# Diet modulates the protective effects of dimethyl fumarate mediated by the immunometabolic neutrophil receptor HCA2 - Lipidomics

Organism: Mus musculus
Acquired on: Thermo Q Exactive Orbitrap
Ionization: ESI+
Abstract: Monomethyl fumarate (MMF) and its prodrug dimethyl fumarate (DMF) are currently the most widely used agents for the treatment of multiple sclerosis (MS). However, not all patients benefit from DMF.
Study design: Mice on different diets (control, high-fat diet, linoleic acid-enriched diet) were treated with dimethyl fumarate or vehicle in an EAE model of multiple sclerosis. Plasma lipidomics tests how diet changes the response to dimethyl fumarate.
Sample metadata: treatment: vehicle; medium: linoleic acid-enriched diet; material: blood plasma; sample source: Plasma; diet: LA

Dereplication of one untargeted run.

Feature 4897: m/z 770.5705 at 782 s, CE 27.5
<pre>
57.0704 20 C4H9+
71.0859 20 C5H11+
81.0702 24 C6H9+
91.9476 17
91.9542 31
95.0859 34 C7H11+
109.1018 19 C8H13+
184.0739 23 C5H15NO4P+
341.3058 100 C21H41O3+
629.5524 68 C41H73O4+ (C2H8NO4P lost)
</pre>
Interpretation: Ion formula C43H81NO8P+; adduct and structure open. Likely class: Glycerophospholipids.

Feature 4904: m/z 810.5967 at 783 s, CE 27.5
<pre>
86.0967 33 C5H12N+
146.9823 100 C2H5NaO4P+
184.0740 8
467.2527 3
605.5519 21
627.5344 41
751.5276 10 C41H77NaO8P+ (C3H9N lost)
810.5965 4 C44H86NNaO8P+ precursor
</pre>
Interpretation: [M+Na]+ of PC 36:1, C44H86NO8P. This ion alone may not settle the call.

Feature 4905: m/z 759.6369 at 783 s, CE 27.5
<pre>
86.0968 4
184.0740 100 C5H15NO4P+
185.0778 4
</pre>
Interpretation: Level 3: SM 38:1;O2 | C43H87N2O6P | [M+H]+.

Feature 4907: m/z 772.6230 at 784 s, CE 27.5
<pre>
86.0969 3
91.9527 4
184.0740 100 C5H15NO4P+
</pre>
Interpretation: Level 3: PC O-36:2 | C44H86NO7P | [M+H]+.

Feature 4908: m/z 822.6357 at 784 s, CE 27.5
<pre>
86.0968 5 C5H12N+
91.9531 3
146.9828 3
184.0740 100 C5H15NO4P+
</pre>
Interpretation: Ion C48H89NO7P+, likely [M+H]+ of C48H88NO7P; structure open.
